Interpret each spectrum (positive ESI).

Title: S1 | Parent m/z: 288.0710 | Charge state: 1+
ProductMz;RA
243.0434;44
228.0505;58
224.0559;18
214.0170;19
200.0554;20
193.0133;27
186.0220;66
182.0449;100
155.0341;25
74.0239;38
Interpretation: The ion is C11H14NO8+. Class: Carboxylic acids and derivatives. (p = 0.94). Elutes at 28 s.
Peaks: 74.0239 C2H4NO2+; 155.0341 C7H7O4+ (C4H7NO4 lost); 182.0449 C8H8NO4+ (C3H6O4 lost); 193.0133 C9H5O5+ (C2H9NO3 lost); 200.0554 C8H10NO5+ (C3H4O3 lost); 224.0559 C10H10NO5+ (CH2O2 + H2O lost); 228.0505 C9H10NO6+ (C2H4O2 lost)

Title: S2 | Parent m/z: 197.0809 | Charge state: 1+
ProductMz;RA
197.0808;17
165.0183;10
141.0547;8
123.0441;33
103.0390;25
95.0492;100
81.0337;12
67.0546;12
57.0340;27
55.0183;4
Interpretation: The ion is C10H13O4+. (p = 1.00). Elutes at 28 s.
Peaks: 57.0340 C3H5O+ (C7H8O3 lost); 67.0546 C5H7+ (C5H6O4 lost); 81.0337 C5H5O+ (C5H8O3 lost); 95.0492 C6H7O+ (C4H6O3 lost); 103.0390 C4H7O3+ (C6H6O lost); 123.0441 C7H7O2+ (C3H6O2 lost); 141.0547 C7H9O3+ (C3H4O lost); 197.0808 precursor

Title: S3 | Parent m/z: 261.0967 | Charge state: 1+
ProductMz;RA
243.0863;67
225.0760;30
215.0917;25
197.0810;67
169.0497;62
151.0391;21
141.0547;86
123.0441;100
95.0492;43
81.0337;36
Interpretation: The ion is C11H17O7+. (p = 1.00). Elutes at 25 s.
Peaks: 81.0337 C5H5O+ (C6H12O6 lost); 95.0492 C6H7O+ (C5H10O6 lost); 123.0441 C7H7O2+ (C4H10O5 lost); 141.0547 C7H9O3+ (C4H8O4 lost); 151.0391 C8H7O3+ (C3H10O4 lost); 169.0497 C8H9O4+ (C3H8O3 lost); 197.0810 C10H13O4+ (CH2O2 + H2O lost); 215.0917 C10H15O5+ (CH2O2 lost); 225.0760 C11H13O5+ (2 H2O lost); 243.0863 C11H15O6+ (H2O lost)

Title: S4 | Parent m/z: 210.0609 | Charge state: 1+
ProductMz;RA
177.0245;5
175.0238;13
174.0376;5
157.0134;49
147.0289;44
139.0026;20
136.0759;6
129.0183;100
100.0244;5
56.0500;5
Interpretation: C6H8O7, seen as [M+NH4]+; assigned to Citric acid, O=C(O)CC(O)(CC(=O)O)C(=O)O. Class: Carboxylic acids and derivatives. (p = 0.90). Elutes at 22 s.
Peaks: 129.0183 C5H5O4+ (CH7NO3 lost); 147.0289 C5H7O5+ (CH5NO2 lost); 157.0134 C6H5O5+ (2 H2O + NH3 lost); 175.0238 C6H7O6+ (H2O + NH3 lost)
Chance of each structure for C6H8O7 [M+NH4]+: Citric acid, O=C(O)CC(O)(CC(=O)O)C(=O)O: 0.90; none of these: 0.10

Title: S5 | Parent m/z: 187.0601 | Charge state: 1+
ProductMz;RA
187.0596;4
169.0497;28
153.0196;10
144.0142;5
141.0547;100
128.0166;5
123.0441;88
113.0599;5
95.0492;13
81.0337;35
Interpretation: The ion is C8H11O5+. (p = 1.00). Elutes at 29 s.
Peaks: 81.0337 C5H5O+ (C3H6O4 lost); 95.0492 C6H7O+ (C2H4O4 lost); 113.0599 C6H9O2+ (C2H2O3 lost); 123.0441 C7H7O2+ (CH2O2 + H2O lost); 141.0547 C7H9O3+ (CH2O2 lost); 169.0497 C8H9O4+ (H2O lost); 187.0596 precursor

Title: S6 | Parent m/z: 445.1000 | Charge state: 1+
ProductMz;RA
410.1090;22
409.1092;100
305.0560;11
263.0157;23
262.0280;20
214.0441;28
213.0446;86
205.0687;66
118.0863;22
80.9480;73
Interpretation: Not annotated. Elutes at 19 s.

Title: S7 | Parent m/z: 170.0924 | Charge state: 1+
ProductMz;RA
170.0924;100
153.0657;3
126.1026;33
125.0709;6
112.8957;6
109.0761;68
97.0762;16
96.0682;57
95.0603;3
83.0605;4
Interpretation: C7H11N3O2, seen as [M+H]+. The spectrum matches 3-methylhistidine, OC(=O)C(N)Cc1cncn1C (MSI level 2). The isomer 1-Methyl-L-histidine (Cn1cnc(CC(N)C(=O)O)c1) fits about as well. Belongs to Organic acids and derivatives / Carboxylic acids and derivatives. Elutes at 14 s.
Peaks: 83.0605 C4H7N2+ (C3H5NO2 lost); 95.0603 C5H7N2+ (C2H5NO2 lost); 97.0762 C5H9N2+ (C2H3NO2 lost); 109.0761 C6H9N2+ (CH3NO2 lost); 125.0709 C6H9N2O+ (CH3NO lost); 126.1026 C6H12N3+ (CO2 lost); 153.0657 C7H9N2O2+ (NH3 lost); 170.0924 precursor

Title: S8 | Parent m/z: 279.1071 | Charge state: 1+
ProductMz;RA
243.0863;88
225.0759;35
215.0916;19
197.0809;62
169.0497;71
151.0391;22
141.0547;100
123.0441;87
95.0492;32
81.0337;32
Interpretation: C11H19O8+; most likely C11H18O8 as [M+H]+. No structure assigned. (p = 0.91). Elutes at 29 s.
Peaks: 81.0337 C5H5O+ (C6H14O7 lost); 95.0492 C6H7O+ (C5H12O7 lost); 123.0441 C7H7O2+ (C4H12O6 lost); 141.0547 C7H9O3+ (C4H10O5 lost); 151.0391 C8H7O3+ (C3H12O5 lost); 169.0497 C8H9O4+ (C3H10O4 lost); 197.0809 C10H13O4+ (CH6O4 lost); 215.0916 C10H15O5+ (CH2O2 + H2O lost); 225.0759 C11H13O5+ (3 H2O lost); 243.0863 C11H15O6+ (2 H2O lost)

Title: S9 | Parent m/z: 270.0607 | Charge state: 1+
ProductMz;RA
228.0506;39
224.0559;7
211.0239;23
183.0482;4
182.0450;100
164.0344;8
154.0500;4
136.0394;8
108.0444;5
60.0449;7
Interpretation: C11H12NO7+; most likely C11H11NO7 as [M+H]+. No structure assigned. Class: Carboxylic acids and derivatives. (p = 0.97). Elutes at 25 s.
Peaks: 60.0449 C2H6NO+; 108.0444 C6H6NO+ (C5H6O6 lost); 136.0394 C7H6NO2+ (C4H6O5 lost); 154.0500 C7H8NO3+ (C4H4O4 lost); 164.0344 C8H6NO3+ (C3H6O4 lost); 182.0450 C8H8NO4+ (C3H4O3 lost); 211.0239 C9H7O6+ (C2H5NO lost); 224.0559 C10H10NO5+ (CH2O2 lost); 228.0506 C9H10NO6+ (C2H2O lost)
Chance of each structure for C11H11NO7 [M+H]+: CC(=O)NC(Cc1cc(C(=O)O)oc(=O)c1)C(=O)O (in silico): 0.15; none of these: 0.85

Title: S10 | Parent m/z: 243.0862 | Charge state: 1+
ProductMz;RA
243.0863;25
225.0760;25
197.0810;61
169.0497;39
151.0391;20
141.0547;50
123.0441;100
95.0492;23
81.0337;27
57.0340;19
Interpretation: The ion is C11H15O6+. (p = 0.99) Co-elutes with S8, which gives this ion as a fragment: possibly formed in the source. Elutes at 28 s.
Peaks: 57.0340 C3H5O+ (C8H10O5 lost); 81.0337 C5H5O+ (C6H10O5 lost); 95.0492 C6H7O+ (C5H8O5 lost); 123.0441 C7H7O2+ (C4H8O4 lost); 141.0547 C7H9O3+ (C4H6O3 lost); 151.0391 C8H7O3+ (C3H8O3 lost); 169.0497 C8H9O4+ (C3H6O2 lost); 197.0810 C10H13O4+ (CH2O2 lost); 225.0760 C11H13O5+ (H2O lost); 243.0863 precursor

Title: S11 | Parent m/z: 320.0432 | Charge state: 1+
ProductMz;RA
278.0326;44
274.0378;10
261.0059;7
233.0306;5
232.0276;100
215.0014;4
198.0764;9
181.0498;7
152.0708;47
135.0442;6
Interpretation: C11H14NO8S+; most likely C11H13NO8S as [M+H]+. No structure assigned. Class: Carboxylic acids and derivatives. (p = 1.00). Elutes at 30 s.
Peaks: 135.0442 C8H7O2+ (C3H7NO6S lost); 152.0708 C8H10NO2+ (C3H4O6S lost); 181.0498 C9H9O4+ (C2H5NO4S lost); 198.0764 C9H12NO4+ (C2H2O4S lost); 215.0014 C8H7O5S+ (C3H7NO3 lost); 232.0276 C8H10NO5S+ (C3H4O3 lost); 261.0059 C9H9O7S+ (C2H5NO lost); 274.0378 C10H12NO6S+ (CH2O2 lost); 278.0326 C9H12NO7S+ (C2H2O lost)
Chance of each structure for C11H13NO8S [M+H]+: CC(=O)NC(Cc1ccc(O)c(OS(=O)(=O)O)c1)C(=O)O (in silico): 0.15; CC(=O)NC(Cc1ccc(OS(=O)(=O)O)c(O)c1)C(=O)O (in silico): 0.06; none of these: 0.79

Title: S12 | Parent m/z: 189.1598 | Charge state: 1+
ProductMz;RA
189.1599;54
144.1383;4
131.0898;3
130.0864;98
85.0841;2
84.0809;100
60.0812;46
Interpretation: Level 2: Nepsilon,nepsilon,nepsilon-trimethyllysine | C9H20N2O2 | [M+H]+ | C[N+](C)(C)CCCCC(N)C(=O)[O-]. Belongs to Organic acids and derivatives / Carboxylic acids and derivatives. Elutes at 15 s.
Peaks: 60.0812 C3H10N+ protonated trimethylamine; 84.0809 C5H10N+ (C4H11NO2 lost); 130.0864 C6H12NO2+ (C3H9N lost); 144.1383 C8H18NO+ (CH3NO lost); 189.1599 precursor

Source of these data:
Source given for the study: environmental samples
MS platform: Q Exactive
Preparation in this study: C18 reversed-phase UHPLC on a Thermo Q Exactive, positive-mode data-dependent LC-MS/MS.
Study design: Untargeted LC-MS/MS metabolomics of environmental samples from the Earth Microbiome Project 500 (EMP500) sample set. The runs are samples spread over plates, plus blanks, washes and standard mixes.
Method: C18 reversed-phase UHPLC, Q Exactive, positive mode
Dataset: EMP 500 Metabolomics
MassIVE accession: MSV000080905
